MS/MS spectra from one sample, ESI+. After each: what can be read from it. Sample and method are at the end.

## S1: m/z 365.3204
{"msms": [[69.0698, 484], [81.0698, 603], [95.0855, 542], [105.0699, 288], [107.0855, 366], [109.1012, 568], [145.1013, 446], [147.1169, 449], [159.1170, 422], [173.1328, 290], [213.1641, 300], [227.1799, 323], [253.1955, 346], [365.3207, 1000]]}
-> The ion is C27H41+. Class: Steroids and steroid derivatives. (p = 0.99). Observed at 586 s.
Fragment ions: 69.0698 C5H9+; 81.0698 C6H9+; 95.0855 C7H11+; 105.0699 C8H9+; 107.0855 C8H11+; 109.1012 C8H13+; 145.1013 C11H13+; 147.1169 C11H15+; 159.1170 C12H15+; 173.1328 C13H17+; 213.1641 C16H21+; 227.1799 C17H23+; 253.1955 C19H25+; 365.3207 precursor

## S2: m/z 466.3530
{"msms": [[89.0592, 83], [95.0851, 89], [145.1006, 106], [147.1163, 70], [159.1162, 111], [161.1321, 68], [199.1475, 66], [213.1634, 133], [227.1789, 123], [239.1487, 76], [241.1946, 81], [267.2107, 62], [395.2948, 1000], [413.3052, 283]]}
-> The ion is C27H48NO5+. (p = 0.99). Observed at 580 s.
Fragment ions: 95.0851 C7H11+; 145.1006 C11H13+; 147.1163 C11H15+; 159.1162 C12H15+; 161.1321 C12H17+; 199.1475 C15H19+; 213.1634 C16H21+; 227.1789 C17H23+; 241.1946 C18H25+; 395.2948 C27H39O2+; 413.3052 C27H41O3+

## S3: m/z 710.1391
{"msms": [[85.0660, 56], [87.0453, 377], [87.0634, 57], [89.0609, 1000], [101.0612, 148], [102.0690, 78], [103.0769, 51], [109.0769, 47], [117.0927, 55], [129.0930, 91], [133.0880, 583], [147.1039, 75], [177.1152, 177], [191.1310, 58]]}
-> No annotation. Observed at 535 s.

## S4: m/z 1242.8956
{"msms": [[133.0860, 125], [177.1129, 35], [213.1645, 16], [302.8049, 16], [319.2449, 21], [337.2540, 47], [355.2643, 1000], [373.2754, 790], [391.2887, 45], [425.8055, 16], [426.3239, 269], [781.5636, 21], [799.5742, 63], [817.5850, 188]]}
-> Not annotated. Observed at 510 s.

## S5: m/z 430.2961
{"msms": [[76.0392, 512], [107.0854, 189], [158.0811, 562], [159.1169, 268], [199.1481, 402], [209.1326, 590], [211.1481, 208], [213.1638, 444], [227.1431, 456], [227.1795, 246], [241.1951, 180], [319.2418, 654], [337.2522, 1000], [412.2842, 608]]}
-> C26H43NO6, seen as [M+H-2H2O]+. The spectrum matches glycocholic acid, CC(CCC(=O)NCC(=O)O)C1CCC2C3C(O)CC4CC(O)CCC4(C)C3CC(O)C12C (MSI level 2). Observed at 513 s.
Fragment ions: 76.0392 C2H6NO2+; 107.0854 C8H11+; 158.0811 C7H12NO3+ from *C(C)CCC(=O)NCC(=O)O; 159.1169 C12H15+; 199.1481 C15H19+; 209.1326 C16H17+; 211.1481 C16H19+; 213.1638 C16H21+; 227.1431 C16H19O+; 227.1795 C17H23+; 241.1951 C18H25+; 319.2418 C24H31+; 337.2522 C24H33O+; 412.2842 C26H38NO3+

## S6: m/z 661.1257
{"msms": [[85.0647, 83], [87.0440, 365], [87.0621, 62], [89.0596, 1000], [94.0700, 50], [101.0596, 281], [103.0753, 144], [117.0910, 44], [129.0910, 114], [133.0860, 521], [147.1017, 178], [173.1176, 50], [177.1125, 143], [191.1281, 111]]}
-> Best formula C26H28O20 as [M+H]+; not identified further. Observed at 577 s.
Fragment ions: 85.0647 C5H9O+; 87.0440 C4H7O2+; 89.0596 C4H9O2+; 101.0596 C5H9O2+; 103.0753 C5H11O2+; 117.0910 C6H13O2+; 129.0910 C7H13O2+; 133.0860 C6H13O3+; 147.1017 C7H15O3+; 173.1176 C9H17O3+; 177.1125 C8H17O4+; 191.1281 C9H19O4+

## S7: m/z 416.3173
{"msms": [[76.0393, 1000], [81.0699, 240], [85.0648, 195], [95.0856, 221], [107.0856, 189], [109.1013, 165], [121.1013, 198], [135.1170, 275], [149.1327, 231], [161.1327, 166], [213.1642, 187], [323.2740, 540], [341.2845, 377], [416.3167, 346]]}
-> The ion is C26H42NO3+. Class: Steroids and steroid derivatives. (p = 1.00). Observed at 577 s.
Fragment ions: 76.0393 C2H6NO2+; 81.0699 C6H9+; 85.0648 C5H9O+; 95.0856 C7H11+; 107.0856 C8H11+; 109.1013 C8H13+; 121.1013 C9H13+; 135.1170 C10H15+; 149.1327 C11H17+; 161.1327 C12H17+; 213.1642 C16H21+; 323.2740 C24H35+; 341.2845 C24H37O+; 416.3167 precursor

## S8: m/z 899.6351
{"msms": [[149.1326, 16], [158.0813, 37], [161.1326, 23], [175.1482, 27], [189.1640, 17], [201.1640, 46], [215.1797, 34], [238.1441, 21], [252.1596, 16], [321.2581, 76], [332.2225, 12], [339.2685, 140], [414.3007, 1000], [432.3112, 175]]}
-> The ion is C52H87N2O10+. (p = 1.00). Observed at 516 s.
Fragment ions: 201.1640 C15H21+; 321.2581 C24H33+; 339.2685 C24H35O+; 414.3007 C26H40NO3+; 432.3112 C26H42NO4+
Ranked candidates for C26H43NO5 [2M+H]+: glycodeoxycholic acid, CC(CCC(=O)NCC(=O)O)C1CCC2C3CCC4CC(O)CCC4(C)C3CC(O)C12C, p=0.30; Glycoursodeoxycholic acid, CC(CCC(=O)NCC(=O)O)C1CCC2C3C(O)CC4CC(O)CCC4(C)C3CCC12C, p=0.29; Glycohyodeoxycholic acid, CC(CCC(=O)NCC(=O)O)C1CCC2C3CC(O)C4CC(O)CCC4(C)C3CCC12C, p=0.04; none of these, p=0.37

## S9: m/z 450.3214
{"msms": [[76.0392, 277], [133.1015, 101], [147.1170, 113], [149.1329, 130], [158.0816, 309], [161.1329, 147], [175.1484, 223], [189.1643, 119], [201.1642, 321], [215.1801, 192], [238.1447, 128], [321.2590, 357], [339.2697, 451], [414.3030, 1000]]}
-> Neutral formula C26H43NO5 ([M+H]+); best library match Glycoursodeoxycholic acid, SMILES CC(CCC(=O)NCC(=O)O)C1CCC2C3C(O)CC4CC(O)CCC4(C)C3CCC12C. Observed at 516 s.
Fragment ions: 76.0392 C2H6NO2+; 133.1015 C10H13+; 147.1170 C11H15+; 149.1329 C11H17+; 158.0816 C7H12NO3+ from *C(C)CCC(=O)NCC(=O)O; 161.1329 C12H17+; 175.1484 C13H19+; 189.1643 C14H21+; 201.1642 C15H21+; 215.1801 C16H23+; 238.1447 C13H20NO3+; 321.2590 C24H33+; 339.2697 C24H35O+

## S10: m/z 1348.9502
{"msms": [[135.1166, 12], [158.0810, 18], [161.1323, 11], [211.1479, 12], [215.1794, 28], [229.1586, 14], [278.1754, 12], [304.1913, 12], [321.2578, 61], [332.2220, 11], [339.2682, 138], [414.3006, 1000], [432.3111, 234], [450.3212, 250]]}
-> Not annotated. Observed at 526 s.

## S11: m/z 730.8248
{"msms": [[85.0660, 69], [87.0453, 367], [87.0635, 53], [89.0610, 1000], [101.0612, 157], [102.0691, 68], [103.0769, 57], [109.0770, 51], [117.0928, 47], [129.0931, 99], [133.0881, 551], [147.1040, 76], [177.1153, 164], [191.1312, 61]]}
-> Not annotated. Observed at 533 s.

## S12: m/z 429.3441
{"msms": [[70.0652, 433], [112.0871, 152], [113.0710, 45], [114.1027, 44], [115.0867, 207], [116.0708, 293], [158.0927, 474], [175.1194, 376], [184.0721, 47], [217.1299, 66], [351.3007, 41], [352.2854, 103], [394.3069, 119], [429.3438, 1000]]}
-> C22H45N4O4+; most likely C22H44N4O4 as [M+H]+. No structure assigned. (p = 1.00). Observed at 543 s.
Fragment ions: 70.0652 C4H8N+; 112.0871 C5H10N3+; 113.0710 C5H9N2O+; 114.1027 C5H12N3+; 115.0867 C5H11N2O+; 116.0708 C5H10NO2+; 158.0927 C6H12N3O2+; 175.1194 C6H15N4O2+; 184.0721 C7H10N3O3+; 217.1299 C8H17N4O3+; 351.3007 C21H39N2O2+; 352.2854 C21H38NO3+; 394.3069 C22H40N3O3+; 429.3438 precursor
Ranked candidates for C22H44N4O4 [M+H]+: 3-hydroxyhexadecanoyl arginine, CCCCCCCCCCCCCC(O)CC(=O)NC(CCCNC(=N)N)C(=O)O (in silico), p=0.12; none of these, p=0.88

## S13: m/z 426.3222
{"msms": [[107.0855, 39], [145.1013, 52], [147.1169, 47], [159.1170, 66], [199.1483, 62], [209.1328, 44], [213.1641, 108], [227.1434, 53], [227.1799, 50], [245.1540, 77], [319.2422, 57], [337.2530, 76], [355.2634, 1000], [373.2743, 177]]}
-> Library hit: cholic acid; C24H40O5; [M+NH4]+; CC(CCC(=O)O)C1CCC2C3C(O)CC4CC(O)CCC4(C)C3CC(O)C12C. Stereochemistry is not determined. Observed at 508 s.
Fragment ions: 107.0855 C8H11+; 145.1013 C11H13+; 147.1169 C11H15+; 159.1170 C12H15+; 199.1483 C15H19+; 213.1641 C16H21+; 227.1434 C16H19O+; 227.1799 C17H23+; 337.2530 C24H33O+; 355.2634 C24H35O2+; 373.2743 C24H37O3+

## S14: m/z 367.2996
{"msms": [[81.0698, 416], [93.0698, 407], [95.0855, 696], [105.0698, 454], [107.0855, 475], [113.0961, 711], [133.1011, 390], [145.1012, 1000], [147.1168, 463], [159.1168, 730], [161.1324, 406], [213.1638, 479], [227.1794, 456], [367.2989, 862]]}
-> Formula only (level 4): ion C26H39O+; adduct uncertain. Observed at 580 s.
Fragment ions: 81.0698 C6H9+; 93.0698 C7H9+; 95.0855 C7H11+; 105.0698 C8H9+; 107.0855 C8H11+; 113.0961 C7H13O+; 133.1011 C10H13+; 145.1012 C11H13+; 147.1168 C11H15+; 159.1168 C12H15+; 161.1324 C12H17+; 213.1638 C16H21+; 227.1794 C17H23+; 367.2989 precursor

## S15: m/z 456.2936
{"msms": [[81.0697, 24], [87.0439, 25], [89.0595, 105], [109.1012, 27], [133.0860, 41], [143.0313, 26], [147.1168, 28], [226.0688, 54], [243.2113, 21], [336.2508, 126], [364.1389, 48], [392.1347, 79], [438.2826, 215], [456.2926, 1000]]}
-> C22H43NNaO7+; most likely C22H43NO7 as [M+Na]+. No structure assigned. (p = 0.95). Observed at 581 s.
Fragment ions: 81.0697 C6H9+; 87.0439 C4H7O2+; 89.0595 C4H9O2+; 109.1012 C8H13+; 133.0860 C6H13O3+; 143.0313 C4H8NaO4+; 147.1168 C11H15+; 226.0688 C8H13NNaO5+; 243.2113 C18H27+; 336.2508 C18H35NNaO3+; 438.2826 C22H41NNaO6+; 456.2926 precursor

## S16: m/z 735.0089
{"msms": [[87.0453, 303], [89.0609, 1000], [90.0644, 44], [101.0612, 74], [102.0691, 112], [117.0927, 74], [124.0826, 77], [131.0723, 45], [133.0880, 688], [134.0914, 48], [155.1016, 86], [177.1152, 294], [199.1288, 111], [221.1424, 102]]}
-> Unassigned. Observed at 583 s.

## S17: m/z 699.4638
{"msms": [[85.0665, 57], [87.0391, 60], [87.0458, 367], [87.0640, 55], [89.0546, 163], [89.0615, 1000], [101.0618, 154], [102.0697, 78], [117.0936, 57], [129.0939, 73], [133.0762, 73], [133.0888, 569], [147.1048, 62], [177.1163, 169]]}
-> No confident match or formula. Observed at 535 s.

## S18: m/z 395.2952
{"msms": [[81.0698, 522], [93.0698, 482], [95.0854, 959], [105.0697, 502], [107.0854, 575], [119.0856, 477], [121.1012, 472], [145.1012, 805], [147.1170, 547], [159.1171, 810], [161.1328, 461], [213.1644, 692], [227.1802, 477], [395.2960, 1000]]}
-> The ion is C27H39O2+. Possibly formed in the source. (p = 0.99). Observed at 580 s.
Fragment ions: 81.0698 C6H9+; 93.0698 C7H9+; 95.0854 C7H11+; 105.0697 C8H9+; 107.0854 C8H11+; 119.0856 C9H11+; 121.1012 C9H13+; 145.1012 C11H13+; 147.1170 C11H15+; 159.1171 C12H15+; 161.1328 C12H17+; 213.1644 C16H21+; 227.1802 C17H23+; 395.2960 precursor

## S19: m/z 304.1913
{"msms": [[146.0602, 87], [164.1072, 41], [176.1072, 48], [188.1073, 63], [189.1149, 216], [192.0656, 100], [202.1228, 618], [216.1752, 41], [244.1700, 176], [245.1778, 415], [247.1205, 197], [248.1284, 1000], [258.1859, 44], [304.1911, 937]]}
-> The ion is C18H26NO3+. (p = 1.00). Observed at 586 s.
Fragment ions: 146.0602 C9H8NO+; 164.1072 C10H14NO+; 176.1072 C11H14NO+; 188.1073 C12H14NO+; 189.1149 C12H15NO+•; 192.0656 C10H10NO3+; 202.1228 C13H16NO+; 216.1752 C15H22N+; 244.1700 C16H22NO+; 245.1778 C16H23NO+•; 247.1205 C14H17NO3+•; 248.1284 C14H18NO3+; 258.1859 C17H24NO+; 304.1911 precursor

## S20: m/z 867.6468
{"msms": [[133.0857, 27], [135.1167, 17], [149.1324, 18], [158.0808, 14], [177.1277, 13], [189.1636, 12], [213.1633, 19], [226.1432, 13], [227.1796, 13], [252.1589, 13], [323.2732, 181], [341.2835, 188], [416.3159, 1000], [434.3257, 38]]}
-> The ion is C52H87N2O8+. (p = 1.00). Observed at 578 s.
Fragment ions: 323.2732 C24H35+; 341.2835 C24H37O+; 416.3159 C26H42NO3+

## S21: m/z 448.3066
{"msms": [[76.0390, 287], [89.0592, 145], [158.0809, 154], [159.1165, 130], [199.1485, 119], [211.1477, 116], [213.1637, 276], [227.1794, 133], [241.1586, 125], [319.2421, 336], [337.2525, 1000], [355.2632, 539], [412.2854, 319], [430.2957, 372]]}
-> Putatively glycocholic acid (C26H43NO6, [M+H-H2O]+): CC(CCC(=O)NCC(=O)O)C1CCC2C3C(O)CC4CC(O)CCC4(C)C3CC(O)C12C Alternative with the same formula: glycohyocholic acid (CC(CCC(=O)NCC(=O)O)C1CCC2C3C(O)C(O)C4CC(O)CCC4(C)C3CCC12C). Observed at 524 s.
Fragment ions: 76.0390 C2H6NO2+; 158.0809 C7H12NO3+; 159.1165 C12H15+; 199.1485 C15H19+; 211.1477 C16H19+; 213.1637 C16H21+; 227.1794 C17H23+; 241.1586 C17H21O+; 319.2421 C24H31+; 337.2525 C24H33O+; 355.2632 C24H35O2+; 412.2854 C26H38NO3+; 430.2957 C26H40NO4+

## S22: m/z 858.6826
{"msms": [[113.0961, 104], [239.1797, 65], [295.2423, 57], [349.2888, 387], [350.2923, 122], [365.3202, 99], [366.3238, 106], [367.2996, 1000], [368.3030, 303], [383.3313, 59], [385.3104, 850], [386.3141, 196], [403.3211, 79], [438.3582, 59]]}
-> The ion is C52H92NO8+. This ion alone may not settle the call. (p = 0.91). Observed at 584 s.
Fragment ions: 113.0961 C7H13O+; 239.1797 C18H23+; 295.2423 C22H31+; 349.2888 C26H37+; 365.3202 C27H41+; 367.2996 C26H39O+; 383.3313 C27H43O+; 385.3104 C26H41O2+; 403.3211 C26H43O3+; 438.3582 C26H48NO4+

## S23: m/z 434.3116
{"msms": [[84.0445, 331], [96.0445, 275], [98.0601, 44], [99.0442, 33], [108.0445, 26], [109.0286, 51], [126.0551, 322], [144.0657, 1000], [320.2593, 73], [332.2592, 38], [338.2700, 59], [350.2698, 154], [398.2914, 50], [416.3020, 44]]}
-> C22H44NO7+; most likely C22H43NO7 as [M+H]+. No structure assigned. Class: Organooxygen compounds. (p = 0.99). Observed at 579 s.
Fragment ions: 84.0445 C4H6NO+; 96.0445 C5H6NO+; 98.0601 C5H8NO+; 109.0286 C6H5O2+; 126.0551 C6H8NO2+; 144.0657 C6H10NO3+; 320.2593 C20H34NO2+; 338.2700 C20H36NO3+; 350.2698 C21H36NO3+; 398.2914 C22H40NO5+; 416.3020 C22H42NO6+
Ranked candidates for C22H43NO7 [M+H]+: CCCCCCCCCCCCCC(O)CC(=O)NC1C(O)OC(CO)C(O)C1O (in silico), p=0.08; CCCCCCCCCCCCCC(O)CC(=O)NC(C=O)C(O)C(O)C(O)CO (in silico), p=0.07; none of these, p=0.85

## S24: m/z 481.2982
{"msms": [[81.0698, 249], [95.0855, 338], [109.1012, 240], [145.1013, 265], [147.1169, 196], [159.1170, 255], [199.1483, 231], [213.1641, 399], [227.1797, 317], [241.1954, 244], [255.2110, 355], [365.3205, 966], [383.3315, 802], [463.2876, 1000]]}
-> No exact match. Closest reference: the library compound, CC(CCCC(C)(O)COS(=O)(=O)O)C1CCC2C3C(O)CC4CC(O)CCC4(C)C3CC(O)C12C ([M+H-2H2O]+ 497.2931), shifted by -15.9949 (-O). Ion formula C27H45O5S+. The formula is firmer than the structure. Observed at 553 s.
Fragment ions: 109.1012 C8H13+; 145.1013 C11H13+; 147.1169 C11H15+; 159.1170 C12H15+; 199.1483 C15H19+; 213.1641 C16H21+; 227.1797 C17H23+; 241.1954 C18H25+; 255.2110 C19H27+; 383.3315 C27H43O+; 463.2876 C27H43O4S+

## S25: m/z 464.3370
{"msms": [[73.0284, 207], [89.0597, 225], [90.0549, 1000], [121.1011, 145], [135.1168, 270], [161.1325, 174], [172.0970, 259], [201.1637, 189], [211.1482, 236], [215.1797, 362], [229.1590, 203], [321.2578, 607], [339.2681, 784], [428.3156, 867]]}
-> C27H45NO5, seen as [M+H]+. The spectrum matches Ala-DCA, CC(NC(=O)CCC(C)C1CCC2C3CCC4CC(O)CCC4(C)C3CC(O)C12C)C(=O)O (MSI level 2). Ambiguous: Alanine conjugated chenodeoxycholic acid (CC(NC(=O)CCC(C)C1CCC2C3C(O)CC4CC(O)CCC4(C)C3CCC12C)C(=O)O) fits too. Observed at 543 s.
Fragment ions: 90.0549 C3H8NO2+; 121.1011 C9H13+; 135.1168 C10H15+; 161.1325 C12H17+; 172.0970 C8H14NO3+; 201.1637 C15H21+; 211.1482 C16H19+; 215.1797 C16H23+; 229.1590 C16H21O+; 321.2578 C24H33+; 339.2681 C24H35O+; 428.3156 C27H42NO3+

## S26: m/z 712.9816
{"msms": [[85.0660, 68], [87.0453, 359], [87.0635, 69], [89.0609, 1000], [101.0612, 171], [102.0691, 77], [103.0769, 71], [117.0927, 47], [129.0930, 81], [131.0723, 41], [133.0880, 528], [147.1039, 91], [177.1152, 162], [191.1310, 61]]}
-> Unassigned. Observed at 563 s.

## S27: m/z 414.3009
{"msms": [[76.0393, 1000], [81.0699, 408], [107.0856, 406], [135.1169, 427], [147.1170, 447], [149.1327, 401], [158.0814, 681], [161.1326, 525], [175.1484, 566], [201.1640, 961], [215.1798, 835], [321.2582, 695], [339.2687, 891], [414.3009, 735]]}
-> The ion is C26H40NO3+. Possibly formed in the source. (p = 1.00). Observed at 515 s.
Fragment ions: 76.0393 C2H6NO2+; 81.0699 C6H9+; 107.0856 C8H11+; 135.1169 C10H15+; 147.1170 C11H15+; 149.1327 C11H17+; 158.0814 C7H12NO3+; 161.1326 C12H17+; 175.1484 C13H19+; 201.1640 C15H21+; 215.1798 C16H23+; 321.2582 C24H33+; 339.2687 C24H35O+; 414.3009 precursor

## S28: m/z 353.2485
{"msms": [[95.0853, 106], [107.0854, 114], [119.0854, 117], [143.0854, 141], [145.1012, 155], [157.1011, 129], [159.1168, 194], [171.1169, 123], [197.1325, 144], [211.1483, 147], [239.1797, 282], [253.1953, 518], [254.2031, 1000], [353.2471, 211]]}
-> The ion is C24H33O2+. Possibly formed in the source. (p = 1.00). Observed at 504 s.
Fragment ions: 95.0853 C7H11+; 107.0854 C8H11+; 119.0854 C9H11+; 143.0854 C11H11+; 145.1012 C11H13+; 157.1011 C12H13+; 159.1168 C12H15+; 171.1169 C13H15+; 197.1325 C15H17+; 211.1483 C16H19+; 239.1797 C18H23+; 253.1953 C19H25+; 254.2031 C19H26+•; 353.2471 precursor

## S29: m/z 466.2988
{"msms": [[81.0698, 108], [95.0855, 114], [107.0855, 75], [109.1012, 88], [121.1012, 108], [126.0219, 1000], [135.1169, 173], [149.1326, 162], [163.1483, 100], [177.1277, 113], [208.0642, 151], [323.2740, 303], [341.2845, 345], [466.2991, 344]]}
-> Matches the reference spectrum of Taurolithocholic acid. Formula C26H45NO5S, ion [M+H-H2O]+, structure CC(CCC(=O)NCCS(=O)(=O)O)C1CCC2C3CCC4CC(O)CCC4(C)C3CCC12C. Isomers are not excluded. Observed at 547 s.
Fragment ions: 81.0698 C6H9+; 95.0855 C7H11+; 107.0855 C8H11+; 109.1012 C8H13+; 121.1012 C9H13+; 126.0219 C2H8NO3S+; 135.1169 C10H15+; 149.1326 C11H17+; 163.1483 C12H19+; 177.1277 C12H17O+; 208.0642 C7H14NO4S+ from *C(C)CCC(=O)NCCS(=O)(=O)O; 323.2740 C24H35+; 341.2845 C24H37O+; 466.2991 precursor

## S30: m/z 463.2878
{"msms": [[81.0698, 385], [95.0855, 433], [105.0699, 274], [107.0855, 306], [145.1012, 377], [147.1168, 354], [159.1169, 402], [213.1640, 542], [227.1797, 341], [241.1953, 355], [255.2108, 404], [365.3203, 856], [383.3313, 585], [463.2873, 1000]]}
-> C27H43O4S+; most likely C27H46O6S as [M+H-2H2O]+. No structure assigned. (p = 0.90). Observed at 552 s.
Fragment ions: 81.0698 C6H9+; 95.0855 C7H11+; 105.0699 C8H9+; 107.0855 C8H11+; 145.1012 C11H13+; 147.1168 C11H15+; 159.1169 C12H15+; 213.1640 C16H21+; 227.1797 C17H23+; 241.1953 C18H25+; 255.2108 C19H27+; 365.3203 C27H41+; 383.3313 C27H43O+; 463.2873 precursor

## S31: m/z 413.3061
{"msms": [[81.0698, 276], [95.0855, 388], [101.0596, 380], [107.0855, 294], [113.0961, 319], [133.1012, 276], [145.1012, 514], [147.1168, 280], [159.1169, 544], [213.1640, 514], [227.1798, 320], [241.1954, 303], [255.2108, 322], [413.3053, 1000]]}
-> The ion is C27H41O3+. (p = 1.00). Observed at 536 s.
Fragment ions: 81.0698 C6H9+; 95.0855 C7H11+; 101.0596 C5H9O2+; 107.0855 C8H11+; 113.0961 C7H13O+; 133.1012 C10H13+; 145.1012 C11H13+; 147.1168 C11H15+; 159.1169 C12H15+; 213.1640 C16H21+; 227.1798 C17H23+; 241.1954 C18H25+; 255.2108 C19H27+; 413.3053 precursor

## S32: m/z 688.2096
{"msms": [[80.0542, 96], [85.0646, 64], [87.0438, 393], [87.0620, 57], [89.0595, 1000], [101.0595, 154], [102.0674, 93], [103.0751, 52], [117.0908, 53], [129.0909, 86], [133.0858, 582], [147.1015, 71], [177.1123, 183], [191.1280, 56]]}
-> Level 4: C29H34O18 | [M+NH4]+. Observed at 536 s.
Fragment ions: 85.0646 C5H9O+; 87.0438 C4H7O2+; 89.0595 C4H9O2+; 101.0595 C5H9O2+; 103.0751 C5H11O2+; 117.0908 C6H13O2+; 129.0909 C7H13O2+; 133.0858 C6H13O3+; 147.1015 C7H15O3+; 177.1123 C8H17O4+; 191.1280 C9H19O4+

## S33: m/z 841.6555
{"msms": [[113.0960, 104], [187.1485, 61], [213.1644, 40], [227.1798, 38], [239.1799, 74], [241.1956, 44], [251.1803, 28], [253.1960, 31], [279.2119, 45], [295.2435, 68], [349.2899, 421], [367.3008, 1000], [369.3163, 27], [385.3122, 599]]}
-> The ion is C52H89O8+. (p = 0.94). Observed at 584 s.
Fragment ions: 113.0960 C7H13O+; 187.1485 C14H19+; 213.1644 C16H21+; 239.1799 C18H23+; 241.1956 C18H25+; 279.2119 C21H27+; 295.2435 C22H31+; 349.2899 C26H37+; 367.3008 C26H39O+
Ranked candidates for C26H44O4 [2M+H]+: CCC(=O)CCC(C)C1CCC2C3C(O)CC4CC(O)CCC4(C)C3CC(O)C12C, p=0.30; CC(=O)CCC(C)C1CCC2C3C(O)CC4(C)CC(O)CCC4(C)C3CC(O)C12C, p=0.05; CCC(=O)CCC(C)C1CCC2C3CC(O)C4CC(O)CCC4(C)C3CC(O)C12C, p=0.03; none of these, p=0.62

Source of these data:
Organism: Burkholderia
Instrument: Orbitrap ID-X
Preparation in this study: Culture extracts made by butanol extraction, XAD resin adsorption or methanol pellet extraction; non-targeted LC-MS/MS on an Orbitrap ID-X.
Sample metadata: extract: XAD resin; medium: 2S4G; method: Orbitrap ID-X LC-MS/MS
Project: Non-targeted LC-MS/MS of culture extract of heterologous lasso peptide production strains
